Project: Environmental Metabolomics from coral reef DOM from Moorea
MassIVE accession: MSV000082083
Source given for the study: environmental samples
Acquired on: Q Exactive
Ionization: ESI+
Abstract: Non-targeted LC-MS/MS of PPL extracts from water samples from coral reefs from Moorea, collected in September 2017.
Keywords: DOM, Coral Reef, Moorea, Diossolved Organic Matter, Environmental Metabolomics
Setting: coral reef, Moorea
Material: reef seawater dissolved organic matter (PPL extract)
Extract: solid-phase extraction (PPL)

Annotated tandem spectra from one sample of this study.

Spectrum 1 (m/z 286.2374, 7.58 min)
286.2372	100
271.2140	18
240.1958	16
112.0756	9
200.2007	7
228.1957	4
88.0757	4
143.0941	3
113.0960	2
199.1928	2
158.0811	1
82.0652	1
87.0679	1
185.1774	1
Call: Ion formula probably C16H32NO3+.

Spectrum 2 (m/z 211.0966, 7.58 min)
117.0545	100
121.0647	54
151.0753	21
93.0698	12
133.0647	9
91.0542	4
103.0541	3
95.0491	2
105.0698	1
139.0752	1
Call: Likely formula C11H14O4 ([M+H]+, ion C11H15O4+).

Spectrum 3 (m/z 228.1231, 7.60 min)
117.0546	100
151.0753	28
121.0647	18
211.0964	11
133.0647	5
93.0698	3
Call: Peaks explained: 211.0964 C11H15O4+, 151.0753 C9H11O2+, 133.0647 C9H9O+, 121.0647 C8H9O+, 117.0546 C5H9O3+. Ion formula C11H18NO4+; adduct and structure open. Class: Phenol ethers.

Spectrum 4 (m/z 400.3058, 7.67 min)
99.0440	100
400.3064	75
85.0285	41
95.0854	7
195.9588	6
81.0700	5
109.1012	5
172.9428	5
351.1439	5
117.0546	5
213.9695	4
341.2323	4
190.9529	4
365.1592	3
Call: [M+H]+ of CAR 15:1;O, C22H41NO5 (rule-based lipid annotation).

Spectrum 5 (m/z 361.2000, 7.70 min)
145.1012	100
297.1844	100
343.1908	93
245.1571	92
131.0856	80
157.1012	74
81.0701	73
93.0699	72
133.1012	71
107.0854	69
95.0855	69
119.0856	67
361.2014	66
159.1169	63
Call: Ion formula C21H29O5+; adduct and structure open.

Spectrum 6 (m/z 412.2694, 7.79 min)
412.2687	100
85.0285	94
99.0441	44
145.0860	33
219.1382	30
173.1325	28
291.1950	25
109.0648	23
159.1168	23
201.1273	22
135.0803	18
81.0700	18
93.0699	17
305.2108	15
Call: Level 3: CAR 15:3;O2 | C22H37NO6 | [M+H]+.

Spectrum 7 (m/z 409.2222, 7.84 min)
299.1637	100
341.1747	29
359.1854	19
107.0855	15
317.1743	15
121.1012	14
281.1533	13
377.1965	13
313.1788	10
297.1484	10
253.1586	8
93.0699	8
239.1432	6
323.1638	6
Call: Likely formula C22H32O7 ([M+H]+, ion C22H33O7+).

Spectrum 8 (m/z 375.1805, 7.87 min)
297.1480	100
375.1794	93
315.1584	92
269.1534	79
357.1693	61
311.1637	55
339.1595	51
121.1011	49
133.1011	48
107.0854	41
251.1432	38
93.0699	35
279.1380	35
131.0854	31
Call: Fragment formulas: 315.1584 C19H23O4+, 297.1480 C19H21O3+. Ion formula C21H27O6+; adduct and structure open.

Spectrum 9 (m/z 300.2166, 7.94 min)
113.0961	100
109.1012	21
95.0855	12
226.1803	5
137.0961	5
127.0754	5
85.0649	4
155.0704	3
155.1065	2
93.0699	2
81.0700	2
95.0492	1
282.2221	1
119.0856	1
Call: Fragment formulas: 113.0961 C7H13O+, 109.1012 C8H13+. Ion formula C16H30NO4+; adduct and structure open.

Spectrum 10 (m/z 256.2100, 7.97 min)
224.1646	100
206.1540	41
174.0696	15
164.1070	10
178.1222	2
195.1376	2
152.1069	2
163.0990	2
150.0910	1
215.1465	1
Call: No annotation.

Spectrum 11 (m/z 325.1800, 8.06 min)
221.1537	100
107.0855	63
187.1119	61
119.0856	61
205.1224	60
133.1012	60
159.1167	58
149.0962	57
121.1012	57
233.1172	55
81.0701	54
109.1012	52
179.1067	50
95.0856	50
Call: Ion formula C21H25O3+; adduct and structure open.

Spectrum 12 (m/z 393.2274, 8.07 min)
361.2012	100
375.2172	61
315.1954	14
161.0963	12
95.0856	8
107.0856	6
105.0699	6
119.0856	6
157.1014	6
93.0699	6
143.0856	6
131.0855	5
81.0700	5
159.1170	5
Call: Peaks explained: 375.2172 C22H31O5+, 361.2012 C21H29O5+, 315.1954 C20H27O3+, 161.0963 C11H13O+, 107.0856 C8H11+, 95.0856 C7H11+. Ion formula C22H33O6+; adduct and structure open.

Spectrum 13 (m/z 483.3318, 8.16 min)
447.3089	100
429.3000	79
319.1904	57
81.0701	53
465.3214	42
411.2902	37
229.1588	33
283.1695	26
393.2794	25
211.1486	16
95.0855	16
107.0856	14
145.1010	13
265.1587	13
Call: Ion formula C27H47O7+; adduct and structure open. Class: Steroids and steroid derivatives.

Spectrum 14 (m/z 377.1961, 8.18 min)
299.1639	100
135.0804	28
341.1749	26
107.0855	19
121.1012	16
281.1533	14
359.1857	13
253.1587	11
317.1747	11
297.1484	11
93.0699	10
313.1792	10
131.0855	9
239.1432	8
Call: Fragments: 299.1639 C19H23O3+, 135.0804 C9H11O+. Ion formula C21H29O6+; adduct and structure open.

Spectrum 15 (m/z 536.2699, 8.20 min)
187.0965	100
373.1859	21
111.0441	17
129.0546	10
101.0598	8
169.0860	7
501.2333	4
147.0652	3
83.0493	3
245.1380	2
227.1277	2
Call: Likely formula C24H38O12 ([M+NH4]+, ion C24H42NO12+).

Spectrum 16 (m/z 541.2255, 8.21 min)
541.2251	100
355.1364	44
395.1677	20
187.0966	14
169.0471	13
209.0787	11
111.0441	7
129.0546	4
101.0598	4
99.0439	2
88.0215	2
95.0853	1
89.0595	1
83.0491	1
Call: Likely formula C24H38O12 ([M+Na]+, ion C24H38NaO12+).

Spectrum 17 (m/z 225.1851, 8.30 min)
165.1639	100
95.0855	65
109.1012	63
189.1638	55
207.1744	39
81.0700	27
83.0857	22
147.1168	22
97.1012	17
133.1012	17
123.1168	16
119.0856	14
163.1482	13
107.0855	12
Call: Assigned ions: 165.1639 C12H21+, 109.1012 C8H13+, 95.0855 C7H11+. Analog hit: 12-Hydroxy lauric acid | O=C(O)CCCCCCCCCCCO | [M+H-H2O]+ | delta +26.0157 | +C2H2. That gives C14H25O2+. Suggests C2H2 more (two carbons and a double bond). The scaffold is a hypothesis.

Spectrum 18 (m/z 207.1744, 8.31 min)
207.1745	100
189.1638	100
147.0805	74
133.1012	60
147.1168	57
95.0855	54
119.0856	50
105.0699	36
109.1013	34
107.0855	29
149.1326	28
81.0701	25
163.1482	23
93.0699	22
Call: Ion formula C14H23O+; adduct and structure open. May be an in-source fragment of 17.

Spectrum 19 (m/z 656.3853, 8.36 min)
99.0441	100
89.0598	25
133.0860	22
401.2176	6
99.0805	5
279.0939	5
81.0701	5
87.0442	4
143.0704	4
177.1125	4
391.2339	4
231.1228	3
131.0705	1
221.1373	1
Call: Likely formula C30H54O14 ([M+NH4]+, ion C30H58NO14+).

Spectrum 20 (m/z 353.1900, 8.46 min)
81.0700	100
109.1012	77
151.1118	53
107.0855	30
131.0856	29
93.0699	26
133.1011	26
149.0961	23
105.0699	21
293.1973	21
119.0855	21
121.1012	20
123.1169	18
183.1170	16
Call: Formula only (level 4): ion C26H25O+; adduct uncertain.

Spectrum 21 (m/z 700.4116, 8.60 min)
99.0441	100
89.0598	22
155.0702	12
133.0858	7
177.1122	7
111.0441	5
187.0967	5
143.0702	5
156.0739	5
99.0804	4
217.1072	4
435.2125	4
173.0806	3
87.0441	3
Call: Likely formula C32H58O15 ([M+NH4]+, ion C32H62NO15+).

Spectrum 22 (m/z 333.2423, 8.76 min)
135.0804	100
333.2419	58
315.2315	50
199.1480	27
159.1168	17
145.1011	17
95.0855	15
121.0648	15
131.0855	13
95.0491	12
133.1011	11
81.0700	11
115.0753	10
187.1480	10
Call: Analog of 5-(1,2,4a,5-tetramethyl-7-oxo-3,4,8,8a-tetrahydro-2H-naphthalen-1-yl)-3-methylpentanoic acid (CC1=CC(=O)CC2C1(C)CCC(C)C2(C)CCC(C)CC(=O)O); mass difference +12.0000, +C. Likely C21H32O3, observed as [M+H]+. The formula is firmer than the structure.

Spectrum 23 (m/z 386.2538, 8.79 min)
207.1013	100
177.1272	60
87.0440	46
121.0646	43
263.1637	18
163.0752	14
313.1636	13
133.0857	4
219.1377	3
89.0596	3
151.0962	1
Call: Ion formula C20H36NO6+; adduct and structure open.

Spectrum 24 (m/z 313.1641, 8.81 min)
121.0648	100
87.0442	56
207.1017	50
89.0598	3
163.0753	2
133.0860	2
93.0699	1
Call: Main product ions: 207.1017 C12H15O3+, 121.0648 C8H9O+, 87.0442 C4H7O2+. Likely formula C16H24O6 ([M+H]+, ion C16H25O6+).
Structure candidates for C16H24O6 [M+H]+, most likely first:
  COc1ccc(CCC(=O)OCCOCCOCCO)cc1 (in silico): 0.16
  not listed: 0.84

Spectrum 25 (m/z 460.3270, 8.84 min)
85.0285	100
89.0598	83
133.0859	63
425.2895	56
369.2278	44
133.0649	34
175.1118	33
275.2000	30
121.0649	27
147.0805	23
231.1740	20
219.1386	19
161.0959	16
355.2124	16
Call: Fragments: 425.2895 C24H41O6+, 175.1118 C12H15O+, 133.0649 C9H9O+, 85.0285 C4H5O2+. Likely formula C24H42O7 ([M+NH4]+, ion C24H46NO7+).

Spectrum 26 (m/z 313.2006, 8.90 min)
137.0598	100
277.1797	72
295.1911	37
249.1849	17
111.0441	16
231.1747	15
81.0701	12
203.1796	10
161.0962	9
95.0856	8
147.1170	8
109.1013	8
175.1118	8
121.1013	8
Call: Fragment formulas: 277.1797 C17H25O3+, 137.0598 C8H9O2+. Ion formula C17H29O5+; adduct and structure open.

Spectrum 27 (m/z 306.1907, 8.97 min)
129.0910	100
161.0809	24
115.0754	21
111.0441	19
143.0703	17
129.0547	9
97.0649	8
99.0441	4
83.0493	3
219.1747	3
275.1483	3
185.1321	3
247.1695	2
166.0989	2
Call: Fragment formulas: 161.0809 C7H13O4+, 143.0703 C7H11O3+, 129.0910 C7H13O2+, 129.0547 C6H9O3+, 115.0754 C6H11O2+, 111.0441 C6H7O2+. Likely formula C14H24O6 ([M+NH4]+, ion C14H28NO6+).
Structure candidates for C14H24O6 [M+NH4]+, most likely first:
  6-O-(6-methoxy-6-oxohexyl) 1-O-methyl hexanedioate, COC(=O)CCCCCOC(=O)CCCCC(=O)OC: 0.12
  not listed: 0.88

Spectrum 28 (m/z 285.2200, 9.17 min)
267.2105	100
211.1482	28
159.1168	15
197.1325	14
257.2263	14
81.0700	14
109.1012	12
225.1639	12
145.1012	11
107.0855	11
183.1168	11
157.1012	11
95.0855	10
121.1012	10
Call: Peaks explained: 267.2105 C20H27+, 257.2263 C19H29+, 211.1482 C16H19+, 197.1325 C15H17+, 159.1168 C12H15+, 81.0700 C6H9+. Ion formula C20H29O+; adduct and structure open. Class: Fatty Acyls.

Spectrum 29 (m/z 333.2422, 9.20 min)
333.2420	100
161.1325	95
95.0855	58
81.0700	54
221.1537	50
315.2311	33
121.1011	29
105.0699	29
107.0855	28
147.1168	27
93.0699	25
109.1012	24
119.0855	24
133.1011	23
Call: Assigned ions: 221.1537 C14H21O2+, 161.1325 C12H17+, 95.0855 C7H11+, 81.0700 C6H9+. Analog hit: a known compound | CC(C=O)=CCCC(C)C1CCC(C)C12CC=C(C)C(O)C2 | [M+H-H2O]+ | delta +46.0055 | +CH2O2. That gives C21H33O3+. The scaffold is a hypothesis.

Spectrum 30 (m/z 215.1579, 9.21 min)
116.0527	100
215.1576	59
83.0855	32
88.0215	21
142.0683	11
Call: Main product ions: 142.0683 C7H12NS+, 116.0527 C5H10NS+, 88.0215 C3H6NS+, 83.0855 C6H11+. Likely formula C11H22N2S ([M+H]+, ion C11H23N2S+).
